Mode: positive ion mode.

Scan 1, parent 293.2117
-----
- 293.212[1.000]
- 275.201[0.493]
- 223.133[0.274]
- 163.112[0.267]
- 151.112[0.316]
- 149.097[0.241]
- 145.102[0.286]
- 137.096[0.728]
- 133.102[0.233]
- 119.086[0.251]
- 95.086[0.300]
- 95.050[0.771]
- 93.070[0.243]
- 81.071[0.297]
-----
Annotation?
Composition C18H29O3+; not identified further. RT 311 s.

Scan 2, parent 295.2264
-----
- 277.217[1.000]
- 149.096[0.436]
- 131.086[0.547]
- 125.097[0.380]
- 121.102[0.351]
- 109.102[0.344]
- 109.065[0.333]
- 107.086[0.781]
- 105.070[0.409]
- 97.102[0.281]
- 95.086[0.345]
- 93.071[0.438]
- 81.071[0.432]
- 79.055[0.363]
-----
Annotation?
Composition C18H31O3+; not identified further. RT 316 s.

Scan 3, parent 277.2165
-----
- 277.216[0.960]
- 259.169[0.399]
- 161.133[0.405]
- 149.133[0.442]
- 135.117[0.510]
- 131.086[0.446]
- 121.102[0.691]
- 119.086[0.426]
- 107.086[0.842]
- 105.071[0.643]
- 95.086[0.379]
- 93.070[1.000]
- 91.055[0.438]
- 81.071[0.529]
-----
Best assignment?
Composition C18H29O2+; not identified further. RT 322 s.

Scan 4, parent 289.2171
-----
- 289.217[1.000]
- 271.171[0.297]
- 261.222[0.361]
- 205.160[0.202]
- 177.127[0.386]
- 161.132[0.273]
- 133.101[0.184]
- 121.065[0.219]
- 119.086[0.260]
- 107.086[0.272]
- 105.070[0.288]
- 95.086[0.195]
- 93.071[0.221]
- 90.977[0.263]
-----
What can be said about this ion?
Composition C19H29O2+; not identified further. RT 323 s.

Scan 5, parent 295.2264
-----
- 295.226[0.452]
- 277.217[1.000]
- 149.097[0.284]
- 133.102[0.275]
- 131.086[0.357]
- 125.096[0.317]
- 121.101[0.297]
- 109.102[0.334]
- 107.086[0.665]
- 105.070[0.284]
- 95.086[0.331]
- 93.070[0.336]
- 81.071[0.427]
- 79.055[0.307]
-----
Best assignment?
Composition C18H31O3+; not identified further. RT 332 s.

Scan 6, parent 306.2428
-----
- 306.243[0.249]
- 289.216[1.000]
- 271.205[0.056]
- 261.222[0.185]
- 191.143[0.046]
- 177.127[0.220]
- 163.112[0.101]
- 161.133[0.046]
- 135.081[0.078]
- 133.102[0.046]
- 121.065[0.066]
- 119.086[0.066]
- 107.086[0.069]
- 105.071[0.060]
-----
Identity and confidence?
Composition C19H32NO2+; not identified further. RT 332 s.

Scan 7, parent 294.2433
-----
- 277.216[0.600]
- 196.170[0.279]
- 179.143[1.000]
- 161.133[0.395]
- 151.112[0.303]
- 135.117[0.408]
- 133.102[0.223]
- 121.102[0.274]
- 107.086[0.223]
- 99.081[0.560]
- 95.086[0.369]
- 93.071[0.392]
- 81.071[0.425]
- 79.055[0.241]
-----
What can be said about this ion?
Composition C18H32NO2+; not identified further. RT 336 s.

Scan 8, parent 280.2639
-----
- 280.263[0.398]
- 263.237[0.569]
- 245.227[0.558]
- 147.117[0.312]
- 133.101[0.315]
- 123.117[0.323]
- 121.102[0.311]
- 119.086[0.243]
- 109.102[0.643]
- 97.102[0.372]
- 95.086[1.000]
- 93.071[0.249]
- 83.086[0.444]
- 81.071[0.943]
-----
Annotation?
Composition C18H34NO+; not identified further. Likely class: Fatty Acyls. RT 337 s.

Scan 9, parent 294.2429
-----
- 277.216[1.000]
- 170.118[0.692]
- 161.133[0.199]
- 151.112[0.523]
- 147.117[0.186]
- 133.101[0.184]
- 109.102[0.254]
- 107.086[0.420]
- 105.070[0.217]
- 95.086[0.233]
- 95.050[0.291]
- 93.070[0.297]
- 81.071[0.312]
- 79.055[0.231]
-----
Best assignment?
Composition C18H32NO2+; not identified further. RT 343 s.

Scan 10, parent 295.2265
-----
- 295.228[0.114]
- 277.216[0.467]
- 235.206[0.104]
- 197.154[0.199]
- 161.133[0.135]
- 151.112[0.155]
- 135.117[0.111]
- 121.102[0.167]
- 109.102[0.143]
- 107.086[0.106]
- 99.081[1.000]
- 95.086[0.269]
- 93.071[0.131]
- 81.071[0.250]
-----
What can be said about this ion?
Composition C18H31O3+; not identified further. RT 347 s.

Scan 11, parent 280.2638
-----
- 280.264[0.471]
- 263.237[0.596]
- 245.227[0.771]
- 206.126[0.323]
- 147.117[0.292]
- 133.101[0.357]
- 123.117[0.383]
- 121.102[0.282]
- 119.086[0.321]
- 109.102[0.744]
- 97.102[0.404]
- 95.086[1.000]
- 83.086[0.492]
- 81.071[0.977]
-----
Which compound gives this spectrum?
Composition C18H34NO+; not identified further. RT 350 s.

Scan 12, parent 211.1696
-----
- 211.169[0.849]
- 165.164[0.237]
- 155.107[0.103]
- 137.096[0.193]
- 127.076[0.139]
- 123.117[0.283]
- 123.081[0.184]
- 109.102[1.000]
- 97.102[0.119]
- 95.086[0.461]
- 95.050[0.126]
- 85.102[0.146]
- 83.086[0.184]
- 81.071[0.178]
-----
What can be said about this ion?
Likely formula C13H22O2 ([M+H]+, ion C13H23O2+). RT 355 s.

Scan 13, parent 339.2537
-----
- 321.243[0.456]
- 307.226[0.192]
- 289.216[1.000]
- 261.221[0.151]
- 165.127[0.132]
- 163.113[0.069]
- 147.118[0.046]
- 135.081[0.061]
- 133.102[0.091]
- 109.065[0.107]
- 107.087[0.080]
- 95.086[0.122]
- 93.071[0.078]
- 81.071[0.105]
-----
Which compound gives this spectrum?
Composition C20H35O4+; not identified further. RT 357 s.

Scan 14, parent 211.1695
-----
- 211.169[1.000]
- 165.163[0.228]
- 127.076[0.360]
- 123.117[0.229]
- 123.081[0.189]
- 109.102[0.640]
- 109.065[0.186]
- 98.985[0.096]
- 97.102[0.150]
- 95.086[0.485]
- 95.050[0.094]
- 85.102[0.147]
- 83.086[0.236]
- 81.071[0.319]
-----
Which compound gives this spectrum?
Likely formula C13H22O2 ([M+H]+, ion C13H23O2+). RT 360 s.

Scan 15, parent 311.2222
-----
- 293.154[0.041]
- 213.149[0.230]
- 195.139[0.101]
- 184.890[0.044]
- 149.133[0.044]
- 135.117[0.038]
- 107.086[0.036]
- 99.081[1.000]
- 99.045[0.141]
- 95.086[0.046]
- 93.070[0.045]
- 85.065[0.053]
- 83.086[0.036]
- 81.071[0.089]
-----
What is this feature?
Composition C18H31O4+; not identified further. RT 362 s.

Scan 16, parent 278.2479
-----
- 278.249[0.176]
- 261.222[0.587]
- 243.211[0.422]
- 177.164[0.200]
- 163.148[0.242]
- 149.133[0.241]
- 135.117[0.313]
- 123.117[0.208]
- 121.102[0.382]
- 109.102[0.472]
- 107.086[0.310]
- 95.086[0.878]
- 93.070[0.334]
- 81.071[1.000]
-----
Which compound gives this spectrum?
Composition C18H32NO+; not identified further. RT 368 s.

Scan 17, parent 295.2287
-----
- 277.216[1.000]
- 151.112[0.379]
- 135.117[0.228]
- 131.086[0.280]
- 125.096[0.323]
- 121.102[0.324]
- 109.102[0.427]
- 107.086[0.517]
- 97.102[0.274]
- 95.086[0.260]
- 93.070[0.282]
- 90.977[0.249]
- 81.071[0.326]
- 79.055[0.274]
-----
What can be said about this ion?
Composition C18H31O3+; not identified further. RT 373 s.

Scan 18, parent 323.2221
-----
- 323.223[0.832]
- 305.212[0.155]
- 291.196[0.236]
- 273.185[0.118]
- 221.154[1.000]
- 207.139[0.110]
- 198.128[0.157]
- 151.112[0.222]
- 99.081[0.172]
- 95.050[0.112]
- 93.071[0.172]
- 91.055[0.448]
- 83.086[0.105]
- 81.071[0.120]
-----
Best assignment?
Composition C19H31O4+; not identified further. RT 376 s.

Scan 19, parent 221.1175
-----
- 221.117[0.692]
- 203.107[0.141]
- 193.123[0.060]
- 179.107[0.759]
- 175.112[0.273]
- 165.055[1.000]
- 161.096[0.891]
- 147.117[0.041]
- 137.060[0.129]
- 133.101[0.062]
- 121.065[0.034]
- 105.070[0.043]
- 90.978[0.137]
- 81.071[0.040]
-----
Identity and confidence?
Composition C13H17O3+; not identified further. RT 379 s.

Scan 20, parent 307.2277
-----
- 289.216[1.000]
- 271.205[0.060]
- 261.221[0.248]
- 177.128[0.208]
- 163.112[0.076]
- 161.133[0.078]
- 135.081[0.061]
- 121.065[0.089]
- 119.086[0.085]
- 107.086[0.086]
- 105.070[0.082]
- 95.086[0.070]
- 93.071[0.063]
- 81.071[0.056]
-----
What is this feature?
Composition C19H31O3+; not identified further. RT 379 s.

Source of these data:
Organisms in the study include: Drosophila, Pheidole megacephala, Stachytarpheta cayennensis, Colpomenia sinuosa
Mass spectrometer: Q Exactive
Run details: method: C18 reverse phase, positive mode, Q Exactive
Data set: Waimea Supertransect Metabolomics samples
